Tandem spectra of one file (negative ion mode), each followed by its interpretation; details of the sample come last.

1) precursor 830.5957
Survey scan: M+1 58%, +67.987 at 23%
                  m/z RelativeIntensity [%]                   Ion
              98.9554                    14
             103.9552                    13
             129.1199                    16
             281.2501                   100           C18H33O2-
             328.1671                    16
             770.5729                    34 C43H81NO8P- (C2H4O2 lost)
Lipid: PC 18:1_18:1 (C44H84NO8P, [M+HCOO]-). Double-bond positions are not determined. tR 1098 s. CE 25.

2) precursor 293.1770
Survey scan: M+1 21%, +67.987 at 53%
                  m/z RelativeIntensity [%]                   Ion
              89.0236                    43
             157.0116                    46
             186.8793                     6
             215.8327                    10
             220.1467                    19          C14H20O2-•
             221.1550                    76 C14H21O2- (C3H4O2 lost)
             236.1062                   100          C13H16O4-•
             293.1787                    47 C17H25O4- (precursor)
Ion C17H25O4-, likely [M-H]- of C17H26O4; structure open. Estimated probability 0.97. tR 1098 s. CE 25.

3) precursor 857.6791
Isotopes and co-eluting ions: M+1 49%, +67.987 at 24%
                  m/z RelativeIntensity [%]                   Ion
             128.8321                    12
             168.0430                    15          C4H11NO4P-
             173.1646                    13
             395.8030                    13
             458.0157                    13
             797.6589                   100 C46H90N2O6P- (C2H4O2 lost)
Lipid: SM 42:2;O2 (C47H93N2O6P, [M+HCOO]-). tR 1100 s. CE 25.

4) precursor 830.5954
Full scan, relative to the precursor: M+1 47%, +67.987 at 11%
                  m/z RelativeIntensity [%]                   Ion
              75.9558                    11
             104.9598                     9
             135.8771                    11
             281.2500                   100           C18H33O2-
             537.9994                     9
             770.5726                    17 C43H81NO8P- (C2H4O2 lost)
PC 18:1_18:1, C44H84NO8P, [M+HCOO]-; phosphatidylcholine by its class-specific fragments. tR 1105 s. CE 25.

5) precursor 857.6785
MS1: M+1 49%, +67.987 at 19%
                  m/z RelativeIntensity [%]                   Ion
              77.0987                    17
             168.0432                    27          C4H11NO4P-
             204.1098                    18
             235.0583                    18
             280.8140                    18
             328.6715                    21
             442.4132                    20
             562.6238                    20
             699.6415                    17         C45H83N2O3-
             797.6591                   100
Lipid: SM 42:2;O2 (C47H93N2O6P, [M+HCOO]-). Only the total of carbons and double bonds is known. tR 1108 s. CE 25.

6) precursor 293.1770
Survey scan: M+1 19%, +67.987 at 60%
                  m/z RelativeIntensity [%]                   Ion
              89.0235                    45
             157.0111                    56
             215.2430                    10
             220.1475                    21          C14H20O2-•
             221.1552                    75 C14H21O2- (C3H4O2 lost)
             236.1057                   100          C13H16O4-•
             293.1796                    43 C17H25O4- (precursor)
Ion C17H25O4-, likely [M-H]- of C17H26O4; structure open. Estimated probability 0.97. tR 1111 s. CE 25.

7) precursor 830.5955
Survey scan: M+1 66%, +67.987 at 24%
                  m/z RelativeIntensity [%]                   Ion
             100.0999                    14
             156.9247                    14
             281.2498                   100           C18H33O2-
             296.1651                    14         C12H27NO5P-
             359.2819                    17           C20H39O5-
             770.5709                    22 C43H81NO8P- (C2H4O2 lost)
Lipid: PC 18:1_18:1 (C44H84NO8P, [M+HCOO]-). tR 1113 s. CE 25.

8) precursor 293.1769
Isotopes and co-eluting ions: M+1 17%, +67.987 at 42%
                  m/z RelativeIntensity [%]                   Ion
              89.0236                    66
             157.0113                    67
             215.2358                    17
             220.1481                    19          C14H20O2-•
             221.1553                    75 C14H21O2- (C3H4O2 lost)
             236.1056                   100          C13H16O4-•
             280.1579                     9
             293.1786                    44 C17H25O4- (precursor)
Ion C17H25O4-, likely [M-H]- of C17H26O4; structure open. Estimated probability 0.97. tR 1118 s. CE 25.

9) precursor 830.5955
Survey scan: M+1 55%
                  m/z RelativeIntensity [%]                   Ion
             195.0006                    15
             281.2494                   100           C18H33O2-
             297.1446                    15
             407.2869                    14
             507.8441                    16
             671.5399                    17          C39H76O6P-
             770.5753                    24
PC 18:1_18:1, C44H84NO8P, [M+HCOO]-; phosphatidylcholine by its class-specific fragments. Double-bond positions are not determined. tR 1120 s. CE 25.

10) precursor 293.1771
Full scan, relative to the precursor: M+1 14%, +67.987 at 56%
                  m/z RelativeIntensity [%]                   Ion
              89.0235                    52
             112.9853                     8
             157.0115                    57
             214.9397                    13
             220.1467                    16          C14H20O2-•
             221.1550                    63 C14H21O2- (C3H4O2 lost)
             236.1057                   100          C13H16O4-•
             248.2489                     6
             293.1796                    48 C17H25O4- (precursor)
Ion C17H25O4-, likely [M-H]- of C17H26O4; structure open. Estimated probability 0.97. tR 1125 s. CE 25.

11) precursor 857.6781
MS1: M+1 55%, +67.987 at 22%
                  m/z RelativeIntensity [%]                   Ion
             301.8878                    16
             394.4548                    20
             670.1012                    20
             679.5040                    21        C35H72N2O8P-
             797.6569                   100 C46H90N2O6P- (C2H4O2 lost)
Ion formula C48H94N2O8P-; adduct and structure open. Estimated probability 0.93. tR 1132 s. CE 25.

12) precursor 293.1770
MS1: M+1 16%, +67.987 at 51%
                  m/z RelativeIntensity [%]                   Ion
              89.0236                    48
             135.1381                     7
             138.8222                     7
             157.0118                    72
             220.1480                    17          C14H20O2-•
             221.1555                    72 C14H21O2- (C3H4O2 lost)
             235.7752                     6
             236.1060                   100          C13H16O4-•
             262.8221                     7
             293.1781                    50 C17H25O4- (precursor)
Ion C17H25O4-, likely [M-H]- of C17H26O4; structure open. Estimated probability 0.97. tR 1132 s. CE 25.

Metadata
Sample origin: Homo sapiens
Acquired on: ABI Sciex 6600 TripleTOF
Preparation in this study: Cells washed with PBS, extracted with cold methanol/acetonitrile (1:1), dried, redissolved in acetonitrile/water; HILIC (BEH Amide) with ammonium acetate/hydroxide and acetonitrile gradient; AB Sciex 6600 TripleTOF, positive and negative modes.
Sample metadata: genotype: wild type; material: Cultured cells; strain: PLC/PRF/5 (PLC) hepatocellular carcinoma cell line; chromatography: HILIC; ACQUITY UPLC BEH Amide (100 x 2.1mm,1.7um)
Dataset: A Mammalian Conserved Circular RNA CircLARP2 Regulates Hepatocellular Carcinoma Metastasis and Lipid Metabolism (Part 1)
